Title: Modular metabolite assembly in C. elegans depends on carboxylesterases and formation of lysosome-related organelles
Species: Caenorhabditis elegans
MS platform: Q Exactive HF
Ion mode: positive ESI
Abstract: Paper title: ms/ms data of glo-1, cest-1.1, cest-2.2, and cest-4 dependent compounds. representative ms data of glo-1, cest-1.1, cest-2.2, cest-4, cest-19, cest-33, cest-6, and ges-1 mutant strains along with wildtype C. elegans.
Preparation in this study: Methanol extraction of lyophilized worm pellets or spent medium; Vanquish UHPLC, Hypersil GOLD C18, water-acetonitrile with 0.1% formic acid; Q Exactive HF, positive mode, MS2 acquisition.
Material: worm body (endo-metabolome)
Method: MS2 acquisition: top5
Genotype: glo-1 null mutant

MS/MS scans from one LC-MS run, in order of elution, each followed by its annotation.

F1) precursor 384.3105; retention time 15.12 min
60.082 / 131 "C3H10N+" | 69.071 / 16 | 83.086 / 15 | 85.029 / 1000 "C4H5O2+" | 135.117 / 19 | 144.102 / 32 | 205.196 / 16 | 223.205 / 17 | 325.237 / 17 | 384.311 / 213 "C22H42NO4+ precursor"
Interpretation: acylcarnitine; CAR 15:1; C22H41NO4; [M+H]+. Double-bond position and branching are not determined.

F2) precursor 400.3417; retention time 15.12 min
95.050 / 621 "C6H7O+" | 116.071 / 200 "C5H10NO2+" | 125.060 / 149 "C7H9O2+" | 134.081 / 125 "C5H12NO3+" | 184.074 / 126 | 240.269 / 1000 "C16H34N+" | 334.309 / 210 | 364.322 / 251 "C23H42NO2+" | 382.331 / 210 | 400.342 / 424 "C23H46NO4+ precursor"
Interpretation: The ion is C23H46NO4+. Likely class: Organooxygen compounds.

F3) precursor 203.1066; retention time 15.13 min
95.050 / 21 "C6H7O+" | 105.071 / 20 "C8H9+" | 161.096 / 292 "C11H13O+" | 173.096 / 27 | 174.067 / 29 | 175.076 / 38 "C11H11O2+" | 175.112 / 51 "C12H15O+" | 180.089 / 20 | 185.097 / 172 "C13H13O+" | 203.107 / 1000 "C13H15O2+ precursor"
Interpretation: The ion is C13H15O2+.

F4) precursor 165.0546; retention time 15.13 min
67.055 / 10 | 81.070 / 22 "C6H9+" | 109.065 / 31 "C7H9O+" | 109.101 / 28 | 113.964 / 20 | 123.044 / 436 "C7H7O2+" | 124.039 / 16 | 137.060 / 142 "C8H9O2+" | 165.055 / 1000 "C9H9O3+ precursor"
Interpretation: The ion is C9H9O3+.

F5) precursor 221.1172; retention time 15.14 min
50.962 / 24 | 115.936 / 26 | 119.049 / 100 "C8H7O+" | 138.960 / 36 | 152.084 / 27 "C9H12O2+•" | 162.174 / 31 | 179.107 / 109 "C11H15O2+" | 179.123 / 28 | 190.907 / 34 | 221.117 / 1000 "C13H17O3+ precursor"
Interpretation: The ion is C13H17O3+.

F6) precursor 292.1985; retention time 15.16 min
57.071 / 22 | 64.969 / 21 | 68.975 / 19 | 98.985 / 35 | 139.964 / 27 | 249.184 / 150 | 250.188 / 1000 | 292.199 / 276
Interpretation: Unassigned.

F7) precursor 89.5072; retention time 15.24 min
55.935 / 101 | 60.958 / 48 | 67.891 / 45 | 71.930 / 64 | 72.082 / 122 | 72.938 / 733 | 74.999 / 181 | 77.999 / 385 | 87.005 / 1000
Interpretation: No annotation.

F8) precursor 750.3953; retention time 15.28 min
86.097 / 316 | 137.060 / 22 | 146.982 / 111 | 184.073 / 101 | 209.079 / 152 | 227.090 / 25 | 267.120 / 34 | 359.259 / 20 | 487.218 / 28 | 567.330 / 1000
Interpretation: No confident match or formula.

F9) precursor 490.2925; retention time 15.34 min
67.055 / 244 "C5H7+" | 69.071 / 106 "C5H9+" | 79.055 / 86 "C6H7+" | 81.070 / 357 "C6H9+" | 93.070 / 191 "C7H9+" | 95.086 / 264 "C7H11+" | 107.086 / 101 "C8H11+" | 109.102 / 142 "C8H13+" | 121.101 / 109 "C9H13+" | 349.274 / 1000
Interpretation: Level 4: C24H45NO7P+.

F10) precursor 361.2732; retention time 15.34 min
57.034 / 365 "C3H5O+" | 67.055 / 1000 "C5H7+" | 69.071 / 314 "C5H9+" | 79.055 / 490 "C6H7+" | 81.071 / 792 "C6H9+" | 91.055 / 504 "C7H7+" | 93.070 / 874 "C7H9+" | 95.086 / 654 "C7H11+" | 107.086 / 466 "C8H11+" | 119.086 / 353 "C9H11+"
Interpretation: The ion is C23H37O3+.

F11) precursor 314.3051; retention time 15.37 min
60.045 / 1000 "C2H6NO+" | 67.055 / 108 "C5H7+" | 69.070 / 114 "C5H9+" | 81.070 / 123 "C6H9+" | 83.086 / 72 "C6H11+" | 95.086 / 170 "C7H11+" | 109.102 / 86 "C8H13+" | 255.288 / 104 | 278.285 / 85 "C19H36N+" | 296.295 / 455
Interpretation: The ion is C19H40NO2+.

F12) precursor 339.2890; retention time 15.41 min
55.055 / 403 "C4H7+" | 57.034 / 364 "C3H5O+" | 57.071 / 344 "C4H9+" | 69.071 / 1000 "C5H9+" | 81.071 / 565 "C6H9+" | 83.086 / 921 "C6H11+" | 95.086 / 743 "C7H11+" | 97.102 / 599 "C7H13+" | 109.102 / 458 "C8H13+" | 339.290 / 506 "C21H39O3+ precursor"
Interpretation: The ion is C21H39O3+. Likely class: Glycerolipids.

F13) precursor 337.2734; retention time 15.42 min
55.055 / 396 "C4H7+" | 57.034 / 372 "C3H5O+" | 67.055 / 755 "C5H7+" | 69.071 / 679 "C5H9+" | 81.071 / 1000 "C6H9+" | 83.086 / 458 "C6H11+" | 93.070 / 257 "C7H9+" | 95.086 / 907 "C7H11+" | 109.102 / 460 "C8H13+" | 337.274 / 321 "C21H37O3+ precursor"
Interpretation: The ion is C21H37O3+. Possibly formed in the source.

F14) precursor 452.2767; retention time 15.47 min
62.061 / 496 "C2H8NO+" | 81.070 / 143 "C6H9+" | 121.102 / 185 "C9H13+" | 129.055 / 160 "C6H9O3+" | 135.117 / 195 "C10H15+" | 155.011 / 161 "C3H8O5P+" | 184.074 / 370 "C5H15NO4P+" | 219.211 / 239 | 237.221 / 135 | 311.259 / 1000 "C19H35O3+"
Interpretation: The ion is C21H43NO7P+. Likely class: Glycerophospholipids.

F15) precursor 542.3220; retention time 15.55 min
81.070 / 60 "C6H9+" | 86.097 / 349 "C5H12N+" | 95.086 / 49 "C7H11+" | 104.107 / 315 "C5H14NO+" | 146.982 / 1000 "C2H5NaO4P+" | 184.073 / 503 | 337.274 / 413 "C19H38NaO3+" | 359.255 / 47 | 479.186 / 49 | 483.249 / 103 "C23H41NaO7P+"
Interpretation: C26H50NNaO7P+; most likely C26H50NO7P as [M+Na]+. No structure assigned.

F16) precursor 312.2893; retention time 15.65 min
67.055 / 48 "C5H7+" | 69.071 / 90 "C5H9+" | 81.070 / 81 "C6H9+" | 83.086 / 109 "C6H11+" | 95.086 / 107 "C7H11+" | 97.102 / 75 "C7H13+" | 109.102 / 69 "C8H13+" | 238.254 / 41 "C16H32N+" | 252.269 / 1000 "C17H34N+" | 312.290 / 78 "C19H38NO2+ precursor"
Interpretation: The ion is C19H38NO2+.

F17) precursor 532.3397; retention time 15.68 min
60.081 / 36 | 86.097 / 124 "C5H12N+" | 104.107 / 726 "C5H14NO+" | 125.000 / 39 | 184.073 / 1000 "C5H15NO4P+" | 258.111 / 11 | 349.274 / 12 | 514.331 / 17 | 532.338 / 12 "C27H51NO7P+ precursor"
Interpretation: Fragments are those of a lysophosphatidylcholine. Mass fits LPC 19:3, C27H50NO7P, as [M+H]+.

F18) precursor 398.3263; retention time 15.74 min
60.082 / 131 "C3H10N+" | 83.086 / 13 | 85.029 / 1000 "C4H5O2+" | 97.102 / 14 | 135.117 / 17 | 144.102 / 33 | 219.211 / 13 | 237.222 / 21 | 339.253 / 24 | 398.327 / 177 "C23H44NO4+ precursor"
Interpretation: The ion is C23H44NO4+. Likely class: Fatty Acyls.

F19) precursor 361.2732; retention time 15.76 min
67.055 / 1000 "C5H7+" | 69.071 / 454 "C5H9+" | 79.055 / 752 "C6H7+" | 81.071 / 800 "C6H9+" | 91.055 / 970 "C7H7+" | 93.070 / 917 "C7H9+" | 95.086 / 859 "C7H11+" | 105.070 / 626 "C8H9+" | 119.086 / 820 "C9H11+" | 133.101 / 470 "C10H13+"
Interpretation: The ion is C23H37O3+.

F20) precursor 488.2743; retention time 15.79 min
83.086 / 48 "C6H11+" | 95.086 / 46 "C7H11+" | 97.102 / 43 "C7H13+" | 120.966 / 660 | 164.008 / 435 "C2H8NNaO4P+" | 184.074 / 71 | 195.003 / 55 "C3H9NaO6P+" | 325.274 / 1000 "C20H37O3+" | 347.255 / 58 | 445.232 / 157
Interpretation: The ion is C22H44NNaO7P+. Likely class: Glycerophospholipids.

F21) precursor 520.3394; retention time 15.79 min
60.082 / 30 | 86.097 / 103 "C5H12N+" | 104.107 / 484 "C5H14NO+" | 125.000 / 22 | 184.073 / 1000 "C5H15NO4P+" | 258.109 / 13 | 337.273 / 11 | 502.329 / 15
Interpretation: LPC 18:2, C26H50NO7P, [M+H]+; lysophosphatidylcholine by its class-specific fragments.

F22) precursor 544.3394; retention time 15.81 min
60.082 / 44 "C3H10N+" | 86.097 / 152 "C5H12N+" | 104.107 / 784 "C5H14NO+" | 125.000 / 44 "C2H6O4P+" | 184.073 / 1000 "C5H15NO4P+" | 258.110 / 12 | 526.330 / 18
Interpretation: Level 3: LPC 20:4 | C28H50NO7P | [M+H]+. The chain is known only by its carbons and double bonds.

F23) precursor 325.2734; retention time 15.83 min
55.055 / 421 "C4H7+" | 57.034 / 447 "C3H5O+" | 67.055 / 380 "C5H7+" | 69.071 / 1000 "C5H9+" | 81.070 / 695 "C6H9+" | 83.086 / 868 "C6H11+" | 95.086 / 732 "C7H11+" | 97.102 / 529 "C7H13+" | 121.101 / 466 "C9H13+" | 325.274 / 725 "C20H37O3+ precursor"
Interpretation: C20H37O3+; most likely C20H38O4 as [M+H-H2O]+. No structure assigned.

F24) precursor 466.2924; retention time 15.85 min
57.071 / 55 "C4H9+" | 69.071 / 114 "C5H9+" | 81.070 / 109 "C6H9+" | 83.086 / 115 "C6H11+" | 95.086 / 116 "C7H11+" | 97.102 / 86 "C7H13+" | 109.102 / 63 "C8H13+" | 121.101 / 81 "C9H13+" | 135.117 / 81 "C10H15+" | 325.274 / 1000
Interpretation: Fragments are those of a lysophosphatidylethanolamine. Mass fits LPE 17:1, C22H44NO7P, as [M+H]+.

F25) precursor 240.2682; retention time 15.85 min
55.055 / 50 "C4H7+" | 57.071 / 68 "C4H9+" | 69.071 / 141 "C5H9+" | 71.086 / 44 "C5H11+" | 83.086 / 183 "C6H11+" | 86.097 / 80 "C5H12N+" | 97.102 / 122 "C7H13+" | 125.000 / 66 | 181.027 / 73 | 240.269 / 1000 "C16H34N+ precursor"
Interpretation: C16H34N+; most likely C16H33N as [M+H]+. No structure assigned.
Possible structures for C16H33N [M+H]+ (probability): 2-decyl-6-methylpiperidine, CCCCCCCCCCC1CCCC(C)N1: 0.19; hexadec-7-en-1-amine, CCCCCCCCC=CCCCCCCN: 0.09; none of these: 0.72

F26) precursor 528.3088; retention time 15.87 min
67.055 / 435 "C5H7+" | 79.055 / 346 "C6H7+" | 81.071 / 458 "C6H9+" | 86.097 / 227 "C5H12N+" | 91.055 / 321 "C7H7+" | 93.070 / 317 "C7H9+" | 95.086 / 367 "C7H11+" | 119.086 / 270 "C9H11+" | 184.073 / 282 "C5H15NO4P+" | 387.290 / 1000 "C25H39O3+"
Interpretation: The ion is C27H47NO7P+. Likely class: Glycerophospholipids.

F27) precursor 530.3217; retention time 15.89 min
69.070 / 33 | 81.071 / 33 | 83.086 / 33 | 86.097 / 277 "C5H12N+" | 95.086 / 37 | 104.108 / 80 "C5H14NO+" | 135.117 / 27 | 146.982 / 1000 "C2H5NaO4P+" | 325.274 / 564 | 471.249 / 206 "C22H41NaO7P+"
Interpretation: Lipid LPC 17:1 (C25H50NO7P, [M+Na]+); chains and positions are not fixed.

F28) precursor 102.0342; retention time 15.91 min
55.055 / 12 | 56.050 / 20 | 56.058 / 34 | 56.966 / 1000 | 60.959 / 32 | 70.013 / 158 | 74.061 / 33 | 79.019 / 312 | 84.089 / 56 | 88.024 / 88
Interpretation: No confident match or formula.

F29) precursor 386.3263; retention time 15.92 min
60.082 / 122 "C3H10N+" | 85.029 / 1000 "C4H5O2+" | 95.086 / 14 | 111.117 / 13 | 144.102 / 27 | 184.073 / 34 | 327.253 / 59 | 386.327 / 200 "C22H44NO4+ precursor"
Interpretation: Lipid: CAR 15:0 (C22H43NO4, [M+H]+).

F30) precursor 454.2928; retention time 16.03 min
57.034 / 48 "C3H5O+" | 57.071 / 150 "C4H9+" | 71.086 / 150 "C5H11+" | 81.070 / 67 "C6H9+" | 83.086 / 70 "C6H11+" | 85.102 / 109 "C6H13+" | 95.086 / 115 "C7H11+" | 109.102 / 69 "C8H13+" | 257.247 / 75 | 313.274 / 1000
Interpretation: Fragments are those of a lysophosphatidylethanolamine. Mass fits LPE 16:0, C21H44NO7P, as [M+H]+.
